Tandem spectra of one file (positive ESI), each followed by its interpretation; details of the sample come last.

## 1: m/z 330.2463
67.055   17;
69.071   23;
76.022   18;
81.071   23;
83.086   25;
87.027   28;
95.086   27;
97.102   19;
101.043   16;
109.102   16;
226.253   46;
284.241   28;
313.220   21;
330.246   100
C18H36NO2S+; most likely C18H35NO2S as [M+H]+. No structure assigned. Class: Carboxylic acids and derivatives. Elutes at 399 s.
Structure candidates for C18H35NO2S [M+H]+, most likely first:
  CCCCCCCCCCCCCCC1NC(C(=O)O)CS1 (in silico), p=0.21
  something else, p=0.79
Peaks:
  m/z 330.246 C18H36NO2S+ precursor
  m/z 313.220 C18H33O2S+ loss of NH3
  m/z 226.253 C15H32N+
  m/z 109.102 C8H13+
  m/z 101.043 C5H9S+
  m/z 97.102 C7H13+
  m/z 95.086 C7H11+
  m/z 87.027 C4H7S+
  m/z 83.086 C6H11+
  m/z 81.071 C6H9+
  m/z 76.022 C2H6NS+
  m/z 69.071 C5H9+
  m/z 67.055 C5H7+

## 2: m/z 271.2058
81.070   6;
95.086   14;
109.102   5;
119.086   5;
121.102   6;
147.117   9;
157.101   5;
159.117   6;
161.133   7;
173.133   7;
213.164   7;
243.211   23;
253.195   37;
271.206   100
Composition C19H27O+; not identified further. Class: Steroids and steroid derivatives. Elutes at 300 s.
Peaks:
  m/z 271.206 C19H27O+ precursor
  m/z 253.195 C19H25+ loss of H2O
  m/z 243.211 C18H27+ loss of CO
  m/z 213.164 C16H21+ loss of C3H6O
  m/z 173.133 C13H17+ loss of C6H10O
  m/z 161.133 C12H17+
  m/z 159.117 C12H15+
  m/z 157.101 C12H13+
  m/z 147.117 C11H15+
  m/z 121.102 C9H13+
  m/z 119.086 C9H11+
  m/z 109.102 C8H13+
  m/z 95.086 C7H11+
  m/z 81.070 C6H9+

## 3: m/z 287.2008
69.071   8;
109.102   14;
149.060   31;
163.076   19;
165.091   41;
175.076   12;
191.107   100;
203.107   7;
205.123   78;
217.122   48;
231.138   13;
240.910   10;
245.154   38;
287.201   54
Composition C19H27O2+; not identified further. Class: Prenol lipids. Elutes at 312 s.
Peaks:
  m/z 287.201 C19H27O2+ precursor
  m/z 245.154 C16H21O2+ loss of C3H6
  m/z 231.138 C15H19O2+ loss of C4H8
  m/z 217.122 C14H17O2+ loss of C5H10
  m/z 205.123 C13H17O2+ loss of C6H10
  m/z 203.107 C13H15O2+ loss of C6H12
  m/z 191.107 C12H15O2+ loss of C7H12
  m/z 175.076 C11H11O2+
  m/z 165.091 C10H13O2+
  m/z 163.076 C10H11O2+
  m/z 149.060 C9H9O2+
  m/z 109.102 C8H13+
  m/z 69.071 C5H9+

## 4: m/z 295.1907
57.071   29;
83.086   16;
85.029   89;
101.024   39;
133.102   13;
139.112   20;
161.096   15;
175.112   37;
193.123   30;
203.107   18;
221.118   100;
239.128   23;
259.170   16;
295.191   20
C17H27O4+; most likely C17H26O4 as [M+H]+. No structure assigned. Elutes at 330 s.
Peaks:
  m/z 295.191 C17H27O4+ precursor
  m/z 259.170 C17H23O2+ loss of 2 H2O
  m/z 239.128 C13H19O4+ loss of C4H8
  m/z 221.118 C13H17O3+ loss of C4H10O
  m/z 193.123 C12H17O2+
  m/z 175.112 C12H15O+
  m/z 161.096 C11H13O+
  m/z 139.112 C9H15O+
  m/z 133.102 C10H13+
  m/z 101.024 C4H5O3+
  m/z 85.029 C4H5O2+
  m/z 83.086 C6H11+
  m/z 57.071 C4H9+

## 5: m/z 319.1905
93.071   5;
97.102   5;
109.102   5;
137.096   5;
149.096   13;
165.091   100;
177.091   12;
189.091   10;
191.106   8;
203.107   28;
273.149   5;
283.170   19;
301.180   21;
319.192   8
Composition C19H27O4+; not identified further. Elutes at 297 s.
Peaks:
  m/z 319.192 C19H27O4+ precursor
  m/z 301.180 C19H25O3+ loss of H2O
  m/z 283.170 C19H23O2+ loss of 2 H2O
  m/z 273.149 C17H21O3+ loss of C2H6O
  m/z 203.107 C13H15O2+
  m/z 189.091 C12H13O2+
  m/z 177.091 C11H13O2+
  m/z 165.091 C10H13O2+
  m/z 149.096 C10H13O+
  m/z 137.096 C9H13O+
  m/z 109.102 C8H13+
  m/z 97.102 C7H13+
  m/z 93.071 C7H9+

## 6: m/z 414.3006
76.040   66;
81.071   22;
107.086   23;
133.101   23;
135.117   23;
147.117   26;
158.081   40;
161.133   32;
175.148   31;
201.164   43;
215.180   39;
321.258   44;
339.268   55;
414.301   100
Composition C26H40NO3+; not identified further. Class: Steroids and steroid derivatives. Elutes at 302 s.
Peaks:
  m/z 414.301 C26H40NO3+ precursor
  m/z 339.268 C24H35O+ loss of C2H5NO2
  m/z 321.258 C24H33+ loss of C2H7NO3
  m/z 215.180 C16H23+
  m/z 201.164 C15H21+
  m/z 175.148 C13H19+
  m/z 161.133 C12H17+
  m/z 158.081 C7H12NO3+
  m/z 147.117 C11H15+
  m/z 135.117 C10H15+
  m/z 133.101 C10H13+
  m/z 107.086 C8H11+
  m/z 81.071 C6H9+
  m/z 76.040 C2H6NO2+

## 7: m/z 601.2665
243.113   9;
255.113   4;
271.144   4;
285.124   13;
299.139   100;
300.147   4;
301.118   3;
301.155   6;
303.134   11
Composition C33H37N4O7+; not identified further. Class: Tetrapyrroles and derivatives. Elutes at 292 s.
Peaks:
  m/z 303.134 C16H19N2O4+
  m/z 301.155 C17H21N2O3+
  m/z 299.139 C17H19N2O3+
  m/z 285.124 C16H17N2O3+
  m/z 271.144 C16H19N2O2+
  m/z 243.113 C14H15N2O2+

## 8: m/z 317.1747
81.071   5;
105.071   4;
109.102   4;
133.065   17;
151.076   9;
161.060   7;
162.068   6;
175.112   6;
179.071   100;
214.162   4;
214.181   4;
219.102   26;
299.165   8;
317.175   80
C19H25O4+; most likely C19H24O4 as [M+H]+. No structure assigned. Elutes at 318 s.
Peaks:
  m/z 317.175 C19H25O4+ precursor
  m/z 299.165 C19H23O3+ loss of H2O
  m/z 219.102 C13H15O3+ loss of C6H10O
  m/z 179.071 C10H11O3+
  m/z 175.112 C12H15O+
  m/z 161.060 C10H9O2+
  m/z 151.076 C9H11O2+
  m/z 133.065 C9H9O+
  m/z 109.102 C8H13+
  m/z 81.071 C6H9+

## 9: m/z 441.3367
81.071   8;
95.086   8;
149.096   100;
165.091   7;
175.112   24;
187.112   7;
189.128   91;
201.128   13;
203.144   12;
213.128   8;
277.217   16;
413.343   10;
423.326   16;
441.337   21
Composition C29H45O3+; not identified further. Class: Prenol lipids. Elutes at 324 s.
Peaks:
  m/z 441.337 C29H45O3+ precursor
  m/z 423.326 C29H43O2+ loss of H2O
  m/z 413.343 C28H45O2+ loss of CO
  m/z 277.217 C18H29O2+
  m/z 213.128 C15H17O+
  m/z 203.144 C14H19O+
  m/z 201.128 C14H17O+
  m/z 189.128 C13H17O+
  m/z 187.112 C13H15O+
  m/z 175.112 C12H15O+
  m/z 165.091 C10H13O2+
  m/z 149.096 C10H13O+
  m/z 95.086 C7H11+
  m/z 81.071 C6H9+

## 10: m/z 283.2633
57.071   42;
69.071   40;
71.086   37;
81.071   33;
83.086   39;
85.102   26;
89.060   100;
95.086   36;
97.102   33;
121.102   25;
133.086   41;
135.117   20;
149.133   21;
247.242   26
Composition C18H35O2+; not identified further. Elutes at 439 s.
Peaks:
  m/z 247.242 C18H31+ loss of 2 H2O
  m/z 149.133 C11H17+
  m/z 135.117 C10H15+
  m/z 121.102 C9H13+
  m/z 97.102 C7H13+
  m/z 95.086 C7H11+
  m/z 85.102 C6H13+
  m/z 83.086 C6H11+
  m/z 81.071 C6H9+
  m/z 71.086 C5H11+
  m/z 69.071 C5H9+
  m/z 57.071 C4H9+

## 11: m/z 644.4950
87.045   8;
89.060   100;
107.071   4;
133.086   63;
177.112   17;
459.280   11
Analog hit: Polidocanol | CCCCCCCCCCCCOCCOCCOCCOCCOCCOCCOCCOCCOCCO | [M+NH4]+ | delta +44.0262 | +C2H4O. So [M+NH4]+ of C32H66O11. The formula is firmer than the structure. Elutes at 413 s.
Peaks:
  m/z 459.280 C20H43O11+
  m/z 177.112 C8H17O4+
  m/z 133.086 C6H13O3+
  m/z 107.071 C4H11O3+
  m/z 89.060 C4H9O2+
  m/z 87.045 C4H7O2+

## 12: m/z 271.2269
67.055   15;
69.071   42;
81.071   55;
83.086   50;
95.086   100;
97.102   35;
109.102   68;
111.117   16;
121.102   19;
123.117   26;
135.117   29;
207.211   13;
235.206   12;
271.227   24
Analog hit: 8-hydroxy-8-(3-octyloxiran-2-yl)octanoic acid | CCCCCCCCC1OC1C(O)CCCCCCC(=O)O | [M+H]+ | delta -44.0262 | -C2H4O. That gives C16H30O3 ([M+H]+). The scaffold is a hypothesis. Elutes at 375 s.
Peaks:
  m/z 271.227 C16H31O3+ precursor
  m/z 235.206 C16H27O+ loss of 2 H2O
  m/z 135.117 C10H15+
  m/z 123.117 C9H15+
  m/z 121.102 C9H13+
  m/z 111.117 C8H15+
  m/z 109.102 C8H13+
  m/z 97.102 C7H13+
  m/z 95.086 C7H11+
  m/z 83.086 C6H11+
  m/z 81.071 C6H9+
  m/z 69.071 C5H9+
  m/z 67.055 C5H7+

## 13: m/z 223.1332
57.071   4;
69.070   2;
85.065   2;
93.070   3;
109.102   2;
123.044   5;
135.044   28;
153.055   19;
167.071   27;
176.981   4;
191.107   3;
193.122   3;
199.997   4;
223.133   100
Composition C13H19O3+; not identified further. Elutes at 362 s.
Peaks:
  m/z 223.133 C13H19O3+ precursor
  m/z 193.122 C12H17O2+ loss of CH2O
  m/z 191.107 C12H15O2+ loss of CH4O
  m/z 167.071 C9H11O3+ loss of C4H8
  m/z 153.055 C8H9O3+ loss of C5H10
  m/z 135.044 C8H7O2+ loss of C5H12O
  m/z 123.044 C7H7O2+
  m/z 109.102 C8H13+
  m/z 93.070 C7H9+
  m/z 85.065 C5H9O+
  m/z 69.070 C5H9+
  m/z 57.071 C4H9+

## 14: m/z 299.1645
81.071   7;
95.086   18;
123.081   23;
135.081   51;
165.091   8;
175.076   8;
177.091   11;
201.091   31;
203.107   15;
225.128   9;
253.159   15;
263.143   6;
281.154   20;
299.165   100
Composition C19H23O3+; not identified further. Elutes at 325 s.
Peaks:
  m/z 299.165 C19H23O3+ precursor
  m/z 281.154 C19H21O2+ loss of H2O
  m/z 253.159 C18H21O+ loss of CH2O2
  m/z 225.128 C16H17O+ loss of C3H6O2
  m/z 203.107 C13H15O2+ loss of C6H8O
  m/z 201.091 C13H13O2+ loss of C6H10O
  m/z 177.091 C11H13O2+
  m/z 175.076 C11H11O2+
  m/z 165.091 C10H13O2+
  m/z 135.081 C9H11O+
  m/z 123.081 C8H11O+
  m/z 95.086 C7H11+
  m/z 81.071 C6H9+

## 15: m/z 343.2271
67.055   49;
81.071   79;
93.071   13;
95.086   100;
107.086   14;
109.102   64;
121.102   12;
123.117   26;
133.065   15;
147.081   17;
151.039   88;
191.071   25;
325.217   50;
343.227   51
Level 3: C22H30O3 | [M+H]+ | 2-Hydroxy-6-[(8Z,11Z)-8,11,14-pentadecatrien-1-yl]benzoic acid or isomer | C=CCC=CCC=CCCCCCCCc1cccc(O)c1C(=O)O The spectrum does not place double bonds or branches. Elutes at 366 s.
Peaks:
  m/z 343.227 C22H31O3+ precursor
  m/z 325.217 C22H29O2+ loss of H2O
  m/z 191.071 C11H11O3+
  m/z 151.039 C8H7O3+
  m/z 147.081 C10H11O+
  m/z 133.065 C9H9O+
  m/z 123.117 C9H15+
  m/z 121.102 C9H13+
  m/z 109.102 C8H13+
  m/z 107.086 C8H11+
  m/z 95.086 C7H11+
  m/z 93.071 C7H9+
  m/z 81.071 C6H9+

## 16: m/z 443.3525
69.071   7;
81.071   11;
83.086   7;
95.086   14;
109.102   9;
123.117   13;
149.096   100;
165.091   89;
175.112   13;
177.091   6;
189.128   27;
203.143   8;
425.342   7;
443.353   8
Composition C29H47O3+; not identified further. Class: Prenol lipids. Elutes at 416 s.
Peaks:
  m/z 443.353 C29H47O3+ precursor
  m/z 425.342 C29H45O2+ loss of H2O
  m/z 203.143 C14H19O+
  m/z 189.128 C13H17O+
  m/z 177.091 C11H13O2+
  m/z 175.112 C12H15O+
  m/z 165.091 C10H13O2+
  m/z 149.096 C10H13O+
  m/z 123.117 C9H15+
  m/z 109.102 C8H13+
  m/z 95.086 C7H11+
  m/z 83.086 C6H11+
  m/z 81.071 C6H9+
  m/z 69.071 C5H9+

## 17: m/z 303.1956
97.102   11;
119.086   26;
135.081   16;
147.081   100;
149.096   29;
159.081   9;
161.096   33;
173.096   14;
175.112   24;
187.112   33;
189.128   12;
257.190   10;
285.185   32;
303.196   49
Composition C19H27O3+; not identified further. Elutes at 315 s.
Peaks:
  m/z 303.196 C19H27O3+ precursor
  m/z 285.185 C19H25O2+ loss of H2O
  m/z 257.190 C18H25O+ loss of CH2O2
  m/z 189.128 C13H17O+
  m/z 187.112 C13H15O+
  m/z 175.112 C12H15O+
  m/z 173.096 C12H13O+
  m/z 161.096 C11H13O+
  m/z 159.081 C11H11O+
  m/z 149.096 C10H13O+
  m/z 147.081 C10H11O+
  m/z 135.081 C9H11O+
  m/z 119.086 C9H11+
  m/z 97.102 C7H13+

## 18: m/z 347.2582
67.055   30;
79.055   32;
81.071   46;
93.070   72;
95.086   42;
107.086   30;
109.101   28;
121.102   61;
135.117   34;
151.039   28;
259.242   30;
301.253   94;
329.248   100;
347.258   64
Composition C22H35O3+; not identified further. Elutes at 408 s.
Peaks:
  m/z 347.258 C22H35O3+ precursor
  m/z 329.248 C22H33O2+ loss of H2O
  m/z 301.253 C21H33O+ loss of CH2O2
  m/z 151.039 C8H7O3+
  m/z 135.117 C10H15+
  m/z 121.102 C9H13+
  m/z 109.101 C8H13+
  m/z 107.086 C8H11+
  m/z 95.086 C7H11+
  m/z 93.070 C7H9+
  m/z 81.071 C6H9+
  m/z 79.055 C6H7+
  m/z 67.055 C5H7+

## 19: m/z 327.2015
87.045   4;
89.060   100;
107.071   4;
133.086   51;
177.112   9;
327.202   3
heptaethylene glycol, OCCOCCOCCOCCOCCOCCOCCO or a close isomer (C14H30O8, [M+H]+). Class: Organooxygen compounds. Elutes at 440 s.
Structure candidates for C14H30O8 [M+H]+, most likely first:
  heptaethylene glycol, OCCOCCOCCOCCOCCOCCOCCO, p=0.48
  something else, p=0.52
Peaks:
  m/z 327.202 C14H31O8+ precursor
  m/z 177.112 C8H17O4+
  m/z 133.086 C6H13O3+
  m/z 89.060 C4H9O2+

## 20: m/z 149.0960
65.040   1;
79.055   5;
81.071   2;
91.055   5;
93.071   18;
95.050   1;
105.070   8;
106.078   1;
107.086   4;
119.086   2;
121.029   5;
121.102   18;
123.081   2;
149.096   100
Composition C10H13O+; not identified further. Elutes at 367 s.
Peaks:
  m/z 149.096 C10H13O+ precursor
  m/z 123.081 C8H11O+ loss of C2H2
  m/z 121.102 C9H13+ loss of CO
  m/z 119.086 C9H11+ loss of CH2O
  m/z 107.086 C8H11+ loss of C2H2O
  m/z 105.070 C8H9+ loss of C2H4O
  m/z 95.050 C6H7O+ loss of C4H6
  m/z 93.071 C7H9+ loss of C3H4O
  m/z 91.055 C7H7+ loss of C3H6O
  m/z 81.071 C6H9+ loss of C4H4O
  m/z 79.055 C6H7+ loss of C4H6O
  m/z 65.040 C5H5+ loss of C5H8O

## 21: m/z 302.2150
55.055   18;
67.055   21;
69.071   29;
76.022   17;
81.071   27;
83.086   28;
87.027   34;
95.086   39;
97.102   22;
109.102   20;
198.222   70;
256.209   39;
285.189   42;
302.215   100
C16H32NO2S+; most likely C16H31NO2S as [M+H]+. No structure assigned. Class: Carboxylic acids and derivatives. Elutes at 351 s.
Structure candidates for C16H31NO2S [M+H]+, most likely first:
  2-dodecyl-1,3-thiazolidine-4-carboxylic acid, CCCCCCCCCCCCC1NC(C(=O)O)CS1, p=0.44
  CCCCCCCCCCC(C)C1NC(C(=O)O)CS1 (in silico), p=0.04
  something else, p=0.52
Peaks:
  m/z 302.215 C16H32NO2S+ precursor
  m/z 285.189 C16H29O2S+ loss of NH3
  m/z 256.209 C15H30NS+ loss of CH2O2
  m/z 198.222 C13H28N+
  m/z 109.102 C8H13+
  m/z 97.102 C7H13+
  m/z 95.086 C7H11+
  m/z 87.027 C4H7S+
  m/z 83.086 C6H11+
  m/z 81.071 C6H9+
  m/z 76.022 C2H6NS+
  m/z 69.071 C5H9+
  m/z 67.055 C5H7+
  m/z 55.055 C4H7+

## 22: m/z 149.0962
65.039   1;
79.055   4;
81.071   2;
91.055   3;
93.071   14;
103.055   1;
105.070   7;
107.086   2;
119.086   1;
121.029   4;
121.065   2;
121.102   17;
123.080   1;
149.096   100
Composition C10H13O+; not identified further. Elutes at 332 s.
Peaks:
  m/z 149.096 C10H13O+ precursor
  m/z 123.080 C8H11O+ loss of C2H2
  m/z 121.102 C9H13+ loss of CO
  m/z 121.065 C8H9O+ loss of C2H4
  m/z 119.086 C9H11+ loss of CH2O
  m/z 107.086 C8H11+ loss of C2H2O
  m/z 105.070 C8H9+ loss of C2H4O
  m/z 103.055 C8H7+ loss of C2H6O
  m/z 93.071 C7H9+ loss of C3H4O
  m/z 91.055 C7H7+ loss of C3H6O
  m/z 81.071 C6H9+ loss of C4H4O
  m/z 79.055 C6H7+ loss of C4H6O
  m/z 65.039 C5H5+ loss of C5H8O

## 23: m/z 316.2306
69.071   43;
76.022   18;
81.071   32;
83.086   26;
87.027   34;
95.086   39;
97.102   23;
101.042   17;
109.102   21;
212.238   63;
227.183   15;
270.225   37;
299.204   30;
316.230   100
C17H34NO2S+; most likely C17H33NO2S as [M+H]+. No structure assigned. Class: Carboxylic acids and derivatives. Elutes at 373 s.
Structure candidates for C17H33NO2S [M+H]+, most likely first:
  2-tridecyl-1,3-thiazolidine-4-carboxylic acid, CCCCCCCCCCCCCC1NC(C(=O)O)CS1, p=0.42
  something else, p=0.58
Peaks:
  m/z 316.230 C17H34NO2S+ precursor
  m/z 299.204 C17H31O2S+ loss of NH3
  m/z 270.225 C16H32NS+ loss of CH2O2
  m/z 227.183 C14H27S+ loss of C3H7NO2
  m/z 212.238 C14H30N+
  m/z 109.102 C8H13+
  m/z 101.042 C5H9S+
  m/z 97.102 C7H13+
  m/z 95.086 C7H11+
  m/z 87.027 C4H7S+
  m/z 83.086 C6H11+
  m/z 81.071 C6H9+
  m/z 76.022 C2H6NS+
  m/z 69.071 C5H9+

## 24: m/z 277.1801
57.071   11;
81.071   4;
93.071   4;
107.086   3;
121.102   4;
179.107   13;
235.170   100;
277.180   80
Composition C17H25O3+; not identified further. Elutes at 307 s.
Peaks:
  m/z 277.180 C17H25O3+ precursor
  m/z 235.170 C15H23O2+ loss of C2H2O
  m/z 179.107 C11H15O2+ loss of C6H10O
  m/z 57.071 C4H9+

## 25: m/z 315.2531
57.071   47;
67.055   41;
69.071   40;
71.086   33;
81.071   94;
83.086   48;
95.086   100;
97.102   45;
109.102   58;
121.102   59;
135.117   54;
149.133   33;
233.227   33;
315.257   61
Tentative: FA 18:1;O2 (C18H34O4, [M+H]+). Only the carbons, unsaturation and extra oxygens of the chain are known. Elutes at 395 s.
Peaks:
  m/z 315.257 C18H35O4+ precursor
  m/z 149.133 C11H17+
  m/z 135.117 C10H15+
  m/z 121.102 C9H13+
  m/z 109.102 C8H13+
  m/z 97.102 C7H13+
  m/z 95.086 C7H11+
  m/z 83.086 C6H11+
  m/z 81.071 C6H9+
  m/z 71.086 C5H11+
  m/z 69.071 C5H9+
  m/z 67.055 C5H7+
  m/z 57.071 C4H9+

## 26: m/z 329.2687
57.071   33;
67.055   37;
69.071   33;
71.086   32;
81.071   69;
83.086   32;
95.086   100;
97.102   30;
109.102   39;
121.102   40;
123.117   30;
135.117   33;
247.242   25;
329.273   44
Lipid MG 16:1 (C19H36O4, [M+H]+); chains and positions are not fixed. Elutes at 415 s.
Peaks:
  m/z 329.273 C19H37O4+ precursor
  m/z 247.242 C18H31+ loss of CH6O4
  m/z 135.117 C10H15+
  m/z 123.117 C9H15+
  m/z 121.102 C9H13+
  m/z 109.102 C8H13+
  m/z 97.102 C7H13+
  m/z 95.086 C7H11+
  m/z 83.086 C6H11+
  m/z 81.071 C6H9+
  m/z 71.086 C5H11+
  m/z 69.071 C5H9+
  m/z 67.055 C5H7+
  m/z 57.071 C4H9+

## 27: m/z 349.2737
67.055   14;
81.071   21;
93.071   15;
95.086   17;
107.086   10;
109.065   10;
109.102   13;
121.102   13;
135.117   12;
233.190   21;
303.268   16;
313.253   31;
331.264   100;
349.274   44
Composition C22H37O3+; not identified further. Elutes at 422 s.
Structure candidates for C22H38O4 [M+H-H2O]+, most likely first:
  7-[2-(3-hydroxydec-1-enyl)-5-oxocyclopentyl]heptanoic acid, CCCCCCCC(O)C=CC1CCC(=O)C1CCCCCCC(=O)O, p=0.12
  CCCCCC(O)C=CC1CCC(=O)C1CCCCC(C)(C)CC(=O)O, p=0.08
  something else, p=0.80
Peaks:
  m/z 349.274 C22H37O3+ precursor
  m/z 331.264 C22H35O2+ loss of H2O
  m/z 313.253 C22H33O+ loss of 2 H2O
  m/z 233.190 C16H25O+
  m/z 135.117 C10H15+
  m/z 121.102 C9H13+
  m/z 109.102 C8H13+
  m/z 109.065 C7H9O+
  m/z 107.086 C8H11+
  m/z 95.086 C7H11+
  m/z 93.071 C7H9+
  m/z 81.071 C6H9+
  m/z 67.055 C5H7+

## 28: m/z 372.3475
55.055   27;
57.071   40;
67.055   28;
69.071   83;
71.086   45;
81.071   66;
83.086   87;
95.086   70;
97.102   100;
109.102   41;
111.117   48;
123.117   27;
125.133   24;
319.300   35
Composition C22H46NO3+; not identified further. Elutes at 397 s.
Peaks:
  m/z 319.300 C22H39O+ loss of 2 H2O + NH3
  m/z 125.133 C9H17+
  m/z 123.117 C9H15+
  m/z 111.117 C8H15+
  m/z 109.102 C8H13+
  m/z 97.102 C7H13+
  m/z 95.086 C7H11+
  m/z 83.086 C6H11+
  m/z 81.071 C6H9+
  m/z 71.086 C5H11+
  m/z 69.071 C5H9+
  m/z 67.055 C5H7+
  m/z 57.071 C4H9+
  m/z 55.055 C4H7+

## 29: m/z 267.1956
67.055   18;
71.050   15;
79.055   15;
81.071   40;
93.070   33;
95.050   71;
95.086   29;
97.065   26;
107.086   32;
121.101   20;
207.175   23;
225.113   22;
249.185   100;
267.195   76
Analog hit: FA 18:2;O3 | [M+H-2H2O]+ | delta -26.0157 | -C2H2. That gives C16H27O3+. The scaffold is a hypothesis. Elutes at 309 s.
Peaks:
  m/z 267.195 C16H27O3+ precursor
  m/z 249.185 C16H25O2+ loss of H2O
  m/z 121.101 C9H13+
  m/z 107.086 C8H11+
  m/z 97.065 C6H9O+
  m/z 95.086 C7H11+
  m/z 95.050 C6H7O+
  m/z 93.070 C7H9+
  m/z 81.071 C6H9+
  m/z 79.055 C6H7+
  m/z 71.050 C4H7O+
  m/z 67.055 C5H7+

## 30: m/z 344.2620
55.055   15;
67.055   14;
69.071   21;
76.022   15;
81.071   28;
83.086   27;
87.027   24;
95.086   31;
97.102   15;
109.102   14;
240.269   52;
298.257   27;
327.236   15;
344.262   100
C19H38NO2S+; most likely C19H37NO2S as [M+H]+. No structure assigned. Class: Carboxylic acids and derivatives. Elutes at 429 s.
Structure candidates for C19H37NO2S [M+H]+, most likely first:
  CCCCCCCCCCCCCCCC1NC(C(=O)O)CS1 (in silico), p=0.21
  something else, p=0.79
Peaks:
  m/z 344.262 C19H38NO2S+ precursor
  m/z 327.236 C19H35O2S+ loss of NH3
  m/z 298.257 C18H36NS+ loss of CH2O2
  m/z 240.269 C16H34N+
  m/z 109.102 C8H13+
  m/z 97.102 C7H13+
  m/z 95.086 C7H11+
  m/z 87.027 C4H7S+
  m/z 83.086 C6H11+
  m/z 81.071 C6H9+
  m/z 76.022 C2H6NS+
  m/z 69.071 C5H9+
  m/z 67.055 C5H7+
  m/z 55.055 C4H7+

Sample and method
Organism or sample type: Homo sapiens
Instrument: Q Exactive
Sample: method: C18 reverse phase, positive mode, Q Exactive; extract: methanol-water (4:1); clinical group: Alzheimer's disease or chronic illness; material: blood plasma
Data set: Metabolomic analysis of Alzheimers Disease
Tags: Alzheimer's, Plasma, CSF
